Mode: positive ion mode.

{"title": 1, "charge_state": "1+", "precursor_mz": 467.1155, "moz": [305.065, 287.054, 259.060, 231.065, 195.029, 153.018, 149.023, 140.068, 123.044, 107.049], "ab": [0.762, 0.268, 0.914, 0.447, 0.295, 1.000, 0.484, 0.275, 0.275, 0.454], "annotation": ["C15H13O7+", "C15H11O6+", "C14H11O5+", "C13H11O4+", "C9H7O5+", "C7H5O4+", "C8H5O3+", "", "C7H7O2+", "C7H7O+"]}
Annotation: Taxifolin 7-glucoside, O=C1c2c(O)cc(OC3OC(CO)C(O)C(O)C3O)cc2OC(c2ccc(O)c(O)c2)C1O or a close isomer (C21H22O12, [M+H]+). Class: Flavonoids. (p = 0.94). tR 1.6 min.
Structure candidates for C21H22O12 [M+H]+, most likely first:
  9% Taxifolin 7-glucoside, O=C1c2c(O)cc(OC3OC(CO)C(O)C(O)C3O)cc2OC(c2ccc(O)c(O)c2)C1O
  5% Taxifolin-3-glucoside, O=C1c2c(O)cc(O)cc2OC(c2ccc(O)c(O)c2)C1OC1OC(CO)C(O)C(O)C1O
  4% O=C1c2c(O)cc(O)cc2OC(c2ccc(O)c(OC3OC(CO)C(O)C(O)C3O)c2)C1O
  82% other

{"title": 2, "charge_state": "1+", "precursor_mz": 190.1440, "moz": [190.144, 172.133, 167.977, 139.982, 137.096, 130.123, 112.112, 109.101, 95.086, 88.039], "ab": [0.260, 0.504, 0.262, 0.175, 0.237, 1.000, 0.697, 0.162, 0.433, 0.273], "annotation": ["C9H20NO3+ precursor", "C9H18NO2+", "", "", "C9H13O+", "C7H16NO+", "C7H14N+", "C8H13+", "C7H11+", "C3H6NO2+"]}
Annotation: C9H20NO3+; most likely C9H19NO3 as [M+H]+. No structure assigned. Class: Carboxylic acids and derivatives. (p = 0.97). tR 1.6 min.
Structure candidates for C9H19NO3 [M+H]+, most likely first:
  13% CCCCCC(O)C(N)CC(=O)O (in silico)
  87% other

{"title": 3, "charge_state": "1+", "precursor_mz": 165.0546, "moz": [165.055, 148.047, 147.044, 124.087, 123.044, 120.052, 119.085, 119.049, 95.049, 91.054], "ab": [0.078, 0.119, 1.000, 0.020, 0.017, 0.019, 0.018, 0.216, 0.014, 0.044], "annotation": ["C9H9O3+ precursor", "", "C9H7O2+", "", "", "", "", "C8H7O+", "", "C7H7+"]}
Annotation: Composition C9H9O3+; not identified further. Class: Cinnamic acids and derivatives. (p = 1.00). tR 1.6 min.

{"title": 4, "charge_state": "1+", "precursor_mz": 490.1917, "moz": [310.100, 309.096, 291.085, 165.055, 148.047, 147.044, 129.055, 85.029, 71.049, 57.034], "ab": [0.029, 0.183, 0.038, 0.045, 0.093, 1.000, 0.164, 0.413, 0.307, 0.031], "annotation": ["", "C15H17O7+", "", "C9H9O3+", "", "C9H7O2+", "C6H9O3+", "C4H5O2+", "C4H7O+", ""]}
Annotation: C21H32NO12+; most likely C21H28O12 as [M+NH4]+. No structure assigned. Class: Cinnamic acids and derivatives. (p = 1.00). tR 1.7 min.

{"title": 5, "charge_state": "1+", "precursor_mz": 216.1598, "moz": [216.159, 198.149, 161.081, 154.123, 153.091, 143.070, 122.096, 97.065, 79.054, 69.070], "ab": [0.344, 0.345, 0.222, 0.600, 0.227, 1.000, 0.193, 0.288, 0.196, 0.469], "annotation": ["C11H22NO3+ precursor", "C11H20NO2+", "", "C9H16NO+", "C9H13O2+", "C7H11O3+", "C8H12N+", "C6H9O+", "C6H7+", "C5H9+"]}
Annotation: Tentative composition C11H22NO3+. (p = 0.83). tR 1.7 min.

{"title": 6, "charge_state": "1+", "precursor_mz": 448.1807, "moz": [267.086, 175.037, 145.049, 129.055, 127.039, 106.037, 105.034, 97.028, 85.029, 71.049], "ab": [0.416, 0.110, 0.148, 0.398, 0.152, 0.086, 0.979, 0.141, 1.000, 0.686], "annotation": ["C13H15O6+", "", "C6H9O4+", "C6H9O3+", "C6H7O3+", "", "C7H5O+", "C5H5O2+", "C4H5O2+", "C4H7O+"]}
Annotation: C19H30NO11+; most likely C19H26O11 as [M+NH4]+. No structure assigned. (p = 0.98). tR 1.7 min.

{"title": 7, "charge_state": "1+", "precursor_mz": 205.1069, "moz": [187.096, 169.086, 152.079, 151.075, 141.091, 124.084, 123.080, 105.070, 95.086, 81.070], "ab": [0.131, 0.147, 0.109, 0.914, 0.165, 0.098, 1.000, 0.117, 0.278, 0.214], "annotation": ["C9H15O4+", "C9H13O3+", "", "C9H11O2+", "C8H13O2+", "", "C8H11O+", "C8H9+", "C7H11+", "C6H9+"]}
Annotation: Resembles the [M+H]+ spectrum of Hydroxysebacic acid (O=C(O)CCCCCCC(O)CC(=O)O, m/z 219.1227); the precursor differs by -CH2. That gives C9H16O5 ([M+H]+). Treat the relationship as a lead only. tR 1.8 min.

{"title": 8, "charge_state": "1+", "precursor_mz": 169.0859, "moz": [169.086, 151.075, 141.091, 141.055, 123.080, 109.065, 105.070, 95.086, 81.070, 79.054], "ab": [0.187, 0.344, 0.194, 0.131, 1.000, 0.125, 0.295, 0.676, 0.311, 0.210], "annotation": ["C9H13O3+ precursor", "C9H11O2+", "C8H13O2+", "", "C8H11O+", "C7H9O+", "C8H9+", "C7H11+", "C6H9+", "C6H7+"]}
Annotation: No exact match. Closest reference: Terrein, CCCC1CC(=O)C(=O)C1=O ([M+H]+ 155.0703), shifted by +14.0157 (+CH2). Formula C9H12O3, [M+H]+. Reads as one more CH2 (methylated form or homolog). Treat the relationship as a lead only. tR 1.8 min.

{"title": 9, "charge_state": "1+", "precursor_mz": 178.1224, "moz": [178.123, 161.060, 151.039, 147.044, 133.065, 120.052, 119.049, 105.070, 91.054, 58.066], "ab": [1.000, 0.057, 0.047, 0.089, 0.038, 0.041, 0.513, 0.035, 0.144, 0.209], "annotation": ["C11H16NO+ precursor", "", "", "", "C9H9O+", "", "C8H7O+", "C8H9+", "C7H7+", "C3H8N+"]}
Annotation: Composition C11H16NO+; not identified further. (p = 1.00). tR 1.8 min.
Structure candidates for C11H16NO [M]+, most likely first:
  16% (2-formylphenyl)methyl-trimethylazanium, C[N+](C)(C)Cc1ccccc1C=O
  9% trimethyl(phenacyl)azanium, C[N+](C)(C)CC(=O)c1ccccc1
  6% (3-formylphenyl)methyl-trimethylazanium, C[N+](C)(C)Cc1cccc(C=O)c1
  69% other

{"title": 10, "charge_state": "1+", "precursor_mz": 248.1856, "moz": [248.185, 230.175, 216.160, 212.165, 198.149, 186.149, 180.138, 168.138, 154.123, 124.087], "ab": [0.214, 1.000, 0.183, 0.299, 0.266, 0.267, 0.427, 0.149, 0.244, 0.153], "annotation": ["C12H26NO4+ precursor", "C12H24NO3+", "C11H22NO3+", "C12H22NO2+", "C11H20NO2+", "C10H20NO2+", "C11H18NO+", "C10H18NO+", "C9H16NO+", ""]}
Annotation: Tentative composition C12H26NO4+. (p = 0.89). tR 1.9 min.
Structure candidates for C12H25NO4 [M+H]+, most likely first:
  5% 1-hexyl-2-(hydroxymethyl)piperidine-3,4,5-triol, CCCCCCN1CC(O)C(O)C(O)C1CO
  4% 2-hexyl-2-(hydroxymethyl)piperidine-3,4,5-triol, CCCCCCC1(CO)NCC(O)C(O)C1O
  4% 2-hexyl-6-(hydroxymethyl)piperidine-3,4,5-triol, CCCCCCC1NC(CO)C(O)C(O)C1O
  87% other

{"title": 11, "charge_state": "1+", "precursor_mz": 397.1459, "moz": [397.146, 236.097, 235.094, 234.087, 205.048, 185.042, 140.068, 115.039, 97.028, 85.029], "ab": [1.000, 0.013, 0.159, 0.070, 0.056, 0.059, 0.041, 0.012, 0.029, 0.030], "annotation": ["C17H26NaO9+ precursor", "", "C11H16NaO4+", "C11H15NaO4+•", "C9H10NaO4+", "C6H10NaO5+", "", "C5H7O3+", "C5H5O2+", "C4H5O2+"]}
Annotation: C17H26NaO9+; most likely C17H26O9 as [M+Na]+. No structure assigned. (p = 0.94). tR 1.9 min.

{"title": 12, "charge_state": "1+", "precursor_mz": 267.0857, "moz": [267.085, 249.075, 127.039, 123.044, 106.037, 105.034, 97.028, 85.028, 81.034, 69.034], "ab": [0.059, 0.066, 0.063, 0.121, 0.076, 1.000, 0.094, 0.096, 0.075, 0.069], "annotation": ["C13H15O6+ precursor", "C13H13O5+", "C6H7O3+", "C7H7O2+", "", "C7H5O+", "C5H5O2+", "C4H5O2+", "C5H5O+", "C4H5O+"]}
Annotation: Composition C13H15O6+; not identified further. (p = 1.00). tR 1.9 min.

{"title": 13, "charge_state": "1+", "precursor_mz": 227.0914, "moz": [227.091, 209.081, 182.053, 181.049, 167.070, 156.074, 155.070, 140.047, 123.044, 73.029], "ab": [0.226, 0.302, 0.114, 1.000, 0.073, 0.090, 0.933, 0.461, 0.119, 0.458], "annotation": ["C11H15O5+ precursor", "C11H13O4+", "", "C9H9O4+", "C9H11O3+", "", "C8H11O3+", "C7H8O3+•", "C7H7O2+", "C3H5O2+"]}
Annotation: Composition C11H15O5+; not identified further. (p = 1.00). tR 1.9 min.

{"title": 14, "charge_state": "1+", "precursor_mz": 257.1380, "moz": [183.102, 175.075, 165.091, 163.075, 138.063, 137.060, 134.068, 133.065, 105.070, 57.034], "ab": [0.061, 0.051, 0.361, 0.070, 0.095, 1.000, 0.067, 0.667, 0.161, 0.068], "annotation": ["C10H15O3+", "C11H11O2+", "C10H13O2+", "C10H11O2+", "", "C8H9O2+", "", "C9H9O+", "C8H9+", "C3H5O+"]}
Annotation: Composition C13H21O5+; not identified further. (p = 1.00). tR 2.0 min.

{"title": 15, "charge_state": "1+", "precursor_mz": 232.1542, "moz": [214.144, 197.081, 179.070, 154.123, 151.075, 135.080, 123.080, 107.086, 95.086, 93.070], "ab": [1.000, 0.472, 0.346, 0.803, 0.384, 0.348, 0.294, 0.323, 0.663, 0.349], "annotation": ["C11H20NO3+", "", "", "C9H16NO+", "C9H11O2+", "C9H11O+", "C8H11O+", "C8H11+", "C7H11+", "C7H9+"]}
Annotation: Tentative composition C11H22NO4+. (p = 0.85). tR 2.0 min.

{"title": 16, "charge_state": "1+", "precursor_mz": 289.0702, "moz": [271.060, 243.065, 216.074, 215.070, 195.029, 167.034, 153.018, 149.023, 137.060, 107.049], "ab": [0.179, 0.635, 0.101, 0.616, 0.117, 0.137, 1.000, 0.698, 0.237, 0.530], "annotation": ["C15H11O5+", "C14H11O4+", "", "C13H11O3+", "C9H7O5+ (*C1Oc2cc(O)cc(O)c2C(=O)C1O)", "C8H7O4+", "C7H5O4+", "C8H5O3+", "", "C7H7O+"]}
Annotation: Dihydrokaempferol, C15H12O6, [M+H]+, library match (level 2). SMILES O=C1c2c(O)cc(O)cc2OC(c2ccc(O)cc2)C1O. tR 2.0 min.

{"title": 17, "charge_state": "1+", "precursor_mz": 611.1944, "moz": [611.194, 471.149, 348.098, 347.095, 287.053, 275.088, 181.047, 107.049, 97.028, 85.028], "ab": [1.000, 0.210, 0.101, 0.667, 0.145, 0.111, 0.330, 0.382, 0.107, 0.283], "annotation": ["C26H36NaO15+ precursor", "", "", "C12H20NaO10+", "", "C13H16NaO5+", "C7H10NaO4+", "C7H7O+", "C5H5O2+", "C4H5O2+"]}
Annotation: C26H36NaO15+; most likely C26H36O15 as [M+Na]+. No structure assigned. (p = 0.97). tR 2.0 min.

{"title": 18, "charge_state": "1+", "precursor_mz": 213.1118, "moz": [213.112, 195.101, 177.091, 167.107, 159.080, 149.096, 131.086, 117.070, 107.085, 93.070], "ab": [0.409, 0.227, 1.000, 0.434, 0.330, 0.542, 0.429, 0.280, 0.284, 0.203], "annotation": ["C11H17O4+ precursor", "C11H15O3+", "C11H13O2+", "C10H15O2+", "C11H11O+", "C10H13O+", "C10H11+", "C9H9+", "C8H11+", "C7H9+"]}
Annotation: Composition C11H17O4+; not identified further. (p = 1.00). tR 2.1 min.

{"title": 19, "charge_state": "1+", "precursor_mz": 341.1365, "moz": [323.126, 305.159, 291.101, 251.106, 187.075, 175.075, 167.107, 161.060, 137.060, 121.101], "ab": [0.155, 0.169, 0.213, 0.122, 0.299, 0.167, 0.142, 0.174, 1.000, 0.135], "annotation": ["C20H19O4+", "", "C19H15O3+", "C17H15O2+", "C12H11O2+", "C11H11O2+", "C10H15O2+", "C10H9O2+", "C8H9O2+", "C9H13+"]}
Annotation: Composition C20H21O5+; not identified further. (p = 1.00). tR 2.2 min.

{"title": 20, "charge_state": "1+", "precursor_mz": 178.1226, "moz": [178.123, 161.096, 159.081, 147.044, 133.101, 131.086, 119.086, 119.049, 91.054, 58.066], "ab": [1.000, 0.093, 0.077, 0.133, 0.076, 0.122, 0.118, 0.541, 0.217, 0.192], "annotation": ["C11H16NO+ precursor", "C11H13O+", "", "", "C10H13+", "C10H11+", "C9H11+", "C8H7O+", "C7H7+", "C3H8N+"]}
Annotation: Composition C11H16NO+; not identified further. (p = 1.00). tR 2.2 min.
Structure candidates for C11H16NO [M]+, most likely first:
  16% (2-formylphenyl)methyl-trimethylazanium, C[N+](C)(C)Cc1ccccc1C=O
  9% trimethyl(phenacyl)azanium, C[N+](C)(C)CC(=O)c1ccccc1
  6% (3-formylphenyl)methyl-trimethylazanium, C[N+](C)(C)Cc1cccc(C=O)c1
  69% other

{"title": 21, "charge_state": "1+", "precursor_mz": 193.0858, "moz": [193.086, 162.063, 161.060, 151.075, 134.068, 133.065, 115.054, 107.049, 106.073, 105.070], "ab": [0.166, 0.126, 1.000, 0.040, 0.085, 0.817, 0.059, 0.054, 0.039, 0.434], "annotation": ["C11H13O3+ precursor", "", "C10H9O2+", "C9H11O2+", "", "C9H9O+", "C9H7+", "C7H7O+", "", "C8H9+"]}
Annotation: Composition C11H13O3+; not identified further. (p = 1.00). tR 2.2 min.

{"title": 22, "charge_state": "1+", "precursor_mz": 345.1326, "moz": [285.111, 191.070, 163.075, 161.060, 151.039, 138.063, 137.060, 107.049, 91.054, 85.029], "ab": [0.053, 0.044, 0.044, 0.041, 0.163, 0.111, 1.000, 0.315, 0.035, 0.038], "annotation": ["C17H17O4+", "C11H11O3+", "C10H11O2+", "C10H9O2+", "C8H7O3+", "", "C8H9O2+", "C7H7O+", "", ""]}
Annotation: C19H21O6+; most likely C19H20O6 as [M+H]+. No structure assigned. (p = 0.94). tR 2.2 min.

{"title": 23, "charge_state": "1+", "precursor_mz": 209.0808, "moz": [209.081, 191.106, 191.070, 177.055, 167.070, 163.075, 149.060, 131.049, 121.065, 85.029], "ab": [0.857, 0.158, 1.000, 0.364, 0.354, 0.168, 0.354, 0.178, 0.264, 0.187], "annotation": ["C11H13O4+ precursor", "", "C11H11O3+", "C10H9O3+", "C9H11O3+", "C10H11O2+", "C9H9O2+", "C9H7O+", "C8H9O+", "C4H5O2+"]}
Annotation: Composition C11H13O4+; not identified further. (p = 1.00). tR 2.2 min.

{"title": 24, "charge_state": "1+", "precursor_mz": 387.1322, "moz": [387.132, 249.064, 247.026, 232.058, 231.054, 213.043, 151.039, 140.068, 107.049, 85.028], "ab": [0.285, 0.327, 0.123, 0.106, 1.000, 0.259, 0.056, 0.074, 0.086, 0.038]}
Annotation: Unknown. tR 2.3 min.

{"title": 25, "charge_state": "1+", "precursor_mz": 309.0958, "moz": [291.085, 179.070, 151.039, 148.047, 147.044, 129.054, 119.049, 85.028, 81.034, 71.049], "ab": [0.068, 0.047, 0.052, 0.107, 1.000, 0.056, 0.063, 0.269, 0.071, 0.053], "annotation": ["C15H15O6+", "C10H11O3+", "C8H7O3+", "", "C9H7O2+", "C6H9O3+", "C8H7O+", "C4H5O2+", "C5H5O+", "C4H7O+"]}
Annotation: Composition C15H17O7+; not identified further. (p = 1.00). tR 2.3 min.

{"title": 26, "charge_state": "1+", "precursor_mz": 465.1385, "moz": [303.086, 286.079, 285.075, 258.084, 257.081, 230.089, 229.086, 163.039, 107.049, 85.029], "ab": [0.039, 0.053, 0.293, 0.172, 1.000, 0.045, 0.293, 0.215, 0.091, 0.072], "annotation": ["C16H15O6+", "", "C16H13O5+", "", "C15H13O4+", "", "C14H13O3+", "C9H7O3+", "C7H7O+", "C4H5O2+"]}
Annotation: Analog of Hovetrichoside C (O=C1c2c(OC3OC(CO)C(O)C(O)C3O)cc(O)cc2OC1(O)Cc1ccc(O)cc1); mass difference +14.0157, +CH2. Ion C22H25O11+, neutral C22H24O11. Reads as one more CH2 (methylated form or homolog). tR 2.3 min.

{"title": 27, "charge_state": "1+", "precursor_mz": 178.1227, "moz": [178.123, 149.060, 147.044, 146.032, 145.028, 119.085, 119.049, 117.033, 91.054, 58.066], "ab": [1.000, 0.080, 0.079, 0.062, 0.377, 0.053, 0.516, 0.129, 0.164, 0.205], "annotation": ["C11H16NO+ precursor", "", "", "", "", "C9H11+", "C8H7O+", "", "C7H7+", "C3H8N+"]}
Annotation: Composition C11H16NO+; not identified further. (p = 1.00). tR 2.4 min.
Structure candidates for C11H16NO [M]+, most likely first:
  16% (2-formylphenyl)methyl-trimethylazanium, C[N+](C)(C)Cc1ccccc1C=O
  9% trimethyl(phenacyl)azanium, C[N+](C)(C)CC(=O)c1ccccc1
  6% (3-formylphenyl)methyl-trimethylazanium, C[N+](C)(C)Cc1cccc(C=O)c1
  69% other

{"title": 28, "charge_state": "1+", "precursor_mz": 285.0752, "moz": [285.076, 261.101, 257.081, 230.089, 229.086, 163.039, 122.032, 121.028, 97.040, 81.034], "ab": [0.556, 0.207, 0.801, 0.183, 1.000, 0.672, 0.280, 0.312, 0.196, 0.203], "annotation": ["C16H13O5+ precursor", "", "C15H13O4+", "", "C14H13O3+", "C9H7O3+", "", "C7H5O2+", "", "C5H5O+"]}
Annotation: Composition C16H13O5+; not identified further. (p = 0.99). tR 2.4 min.

{"title": 29, "charge_state": "1+", "precursor_mz": 252.1591, "moz": [252.159, 219.060, 187.028, 177.055, 169.017, 107.049, 96.044, 93.070, 69.070, 59.050], "ab": [1.000, 0.051, 0.065, 0.046, 0.060, 0.480, 0.585, 0.050, 0.067, 0.083], "annotation": ["C14H22NO3+ precursor", "", "", "", "", "C7H7O+", "C5H6NO+", "C7H9+", "C5H9+", "C3H7O+"]}
Annotation: Composition C14H22NO3+; not identified further. (p = 0.97). tR 2.4 min.

{"title": 30, "charge_state": "1+", "precursor_mz": 245.1380, "moz": [245.138, 227.128, 189.112, 171.102, 125.096, 107.086, 97.101, 83.086, 57.034, 55.055], "ab": [0.618, 0.260, 0.808, 0.179, 1.000, 0.215, 0.811, 0.252, 0.147, 0.198], "annotation": ["C12H21O5+ precursor", "C12H19O4+", "C9H17O4+", "C9H15O3+", "C8H13O+", "C8H11+", "C7H13+", "C6H11+", "C3H5O+", "C4H7+"]}
Annotation: Composition C12H21O5+; not identified further. (p = 1.00). tR 2.5 min.

{"title": 31, "charge_state": "1+", "precursor_mz": 487.1205, "moz": [487.121, 352.072, 351.069, 335.094, 326.071, 325.068, 189.016, 185.042, 85.028, 69.034], "ab": [1.000, 0.027, 0.188, 0.016, 0.071, 0.355, 0.037, 0.140, 0.027, 0.012], "annotation": ["C22H24NaO11+ precursor", "", "C14H16NaO9+", "", "", "C16H14NaO6+", "C8H6NaO4+", "C6H10NaO5+", "C4H5O2+", ""]}
Annotation: Composition C22H24NaO11+; not identified further. (p = 1.00). tR 2.5 min.

{"title": 32, "charge_state": "1+", "precursor_mz": 341.1362, "moz": [341.141, 323.127, 292.105, 291.101, 263.106, 231.080, 217.086, 187.075, 138.063, 137.060], "ab": [0.104, 0.121, 0.070, 0.229, 0.096, 0.045, 0.046, 0.071, 0.085, 1.000], "annotation": ["C20H21O5+ precursor", "C20H19O4+", "", "C19H15O3+", "C18H15O2+", "C17H11O+", "C13H13O3+", "C12H11O2+", "", "C8H9O2+"]}
Annotation: Composition C20H21O5+; not identified further. (p = 1.00). tR 2.5 min.
Structure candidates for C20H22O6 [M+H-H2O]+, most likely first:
  36% pinoresinol, COc1cc(C2OCC3C(c4ccc(O)c(OC)c4)OCC23)ccc1O
  3% Dehydrodiconiferyl alcohol, COc1cc(C2Oc3c(OC)cc(C=CCO)cc3C2CO)ccc1O
  61% other

{"title": 33, "charge_state": "1+", "precursor_mz": 345.1326, "moz": [327.121, 295.096, 285.111, 253.086, 247.133, 219.102, 163.075, 161.060, 137.060, 133.065], "ab": [0.354, 0.207, 0.690, 0.285, 0.196, 0.179, 0.270, 0.186, 1.000, 0.171], "annotation": ["C19H19O5+", "C18H15O4+", "C17H17O4+", "C16H13O3+", "C15H19O3+", "C13H15O3+", "C10H11O2+", "C10H9O2+", "C8H9O2+", "C9H9O+"]}
Annotation: C19H21O6+; most likely C19H20O6 as [M+H]+. No structure assigned. (p = 0.74). tR 2.6 min.

{"title": 34, "charge_state": "1+", "precursor_mz": 178.1228, "moz": [178.123, 161.096, 149.096, 133.101, 131.085, 119.085, 119.049, 117.070, 91.054, 58.066], "ab": [1.000, 0.151, 0.225, 0.123, 0.106, 0.194, 0.518, 0.146, 0.221, 0.215], "annotation": ["C11H16NO+ precursor", "C11H13O+", "C10H13O+", "C10H13+", "C10H11+", "C9H11+", "C8H7O+", "C9H9+", "C7H7+", "C3H8N+"]}
Annotation: Composition C11H16NO+; not identified further. (p = 1.00). tR 2.6 min.
Structure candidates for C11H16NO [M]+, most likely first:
  16% (2-formylphenyl)methyl-trimethylazanium, C[N+](C)(C)Cc1ccccc1C=O
  9% trimethyl(phenacyl)azanium, C[N+](C)(C)CC(=O)c1ccccc1
  6% (3-formylphenyl)methyl-trimethylazanium, C[N+](C)(C)Cc1cccc(C=O)c1
  69% other

{"title": 35, "charge_state": "1+", "precursor_mz": 179.0702, "moz": [179.070, 162.063, 161.060, 148.047, 147.044, 133.065, 119.049, 105.070, 91.054, 55.018], "ab": [0.576, 0.070, 0.583, 0.111, 1.000, 0.212, 0.315, 0.151, 0.100, 0.285], "annotation": ["C10H11O3+ precursor", "", "C10H9O2+", "", "C9H7O2+ coumaroyl acylium", "C9H9O+", "C8H7O+", "C8H9+", "C7H7+ benzyl/tropylium", "C3H3O+"]}
Annotation: C10H10O3, seen as [M+H]+. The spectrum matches Coniferyl aldehyde, COc1cc(C=CC=O)ccc1O (MSI level 2). tR 2.6 min.

{"title": 36, "charge_state": "1+", "precursor_mz": 365.1955, "moz": [365.194, 290.146, 289.143, 243.138, 179.070, 169.050, 167.070, 161.060, 151.039, 59.050], "ab": [1.000, 0.096, 0.477, 0.128, 0.130, 0.096, 0.288, 0.701, 0.110, 0.201], "annotation": ["C20H29O6+ precursor", "", "C17H21O4+", "C16H19O2+", "C10H11O3+", "C8H9O4+", "C9H11O3+", "C10H9O2+", "C8H7O3+", "C3H7O+"]}
Annotation: Composition C20H29O6+; not identified further. (p = 0.99). tR 2.6 min.

{"title": 37, "charge_state": "1+", "precursor_mz": 209.0806, "moz": [209.081, 191.070, 177.055, 153.055, 149.060, 145.028, 131.049, 121.065, 103.054, 55.018], "ab": [0.699, 0.562, 1.000, 0.157, 0.500, 0.400, 0.198, 0.334, 0.218, 0.953], "annotation": ["C11H13O4+ precursor", "C11H11O3+", "C10H9O3+ feruloyl acylium", "C8H9O3+ (*c1cc(OC)c(O)c(OC)c1)", "C9H9O2+", "C9H5O2+", "C9H7O+", "C8H9O+", "C8H7+", "C3H3O+"]}
Annotation: Putatively Sinapaldehyde (C11H12O4, [M+H]+): COc1cc(C=CC=O)cc(OC)c1O. tR 2.6 min.

{"title": 38, "charge_state": "1+", "precursor_mz": 287.0911, "moz": [287.090, 269.136, 245.069, 213.112, 185.044, 181.047, 168.037, 167.034, 148.047, 147.044], "ab": [1.000, 0.112, 0.074, 0.065, 0.115, 0.079, 0.083, 0.900, 0.059, 0.592], "annotation": ["C16H15O5+ precursor", "", "", "", "", "", "", "C8H7O4+", "", "C9H7O2+"]}
Annotation: Tentative: Sakuranetin (C16H14O5, [M+H]+), COc1cc(O)c2c(c1)OC(c1ccc(O)cc1)CC2=O, or a close isomer. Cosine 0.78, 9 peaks. tR 2.7 min.

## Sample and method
Organism or sample type: Mus musculus
Mass spectrometer: Q Exactive
Study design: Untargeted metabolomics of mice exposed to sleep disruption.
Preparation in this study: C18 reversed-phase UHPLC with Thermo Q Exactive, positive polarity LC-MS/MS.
Strain: C57BL/6N
Method: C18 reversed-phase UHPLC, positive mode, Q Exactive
Treatment: sleep disruption (group not specified)
Data set: ONR MouseStudy
Keywords: Sleep disruption
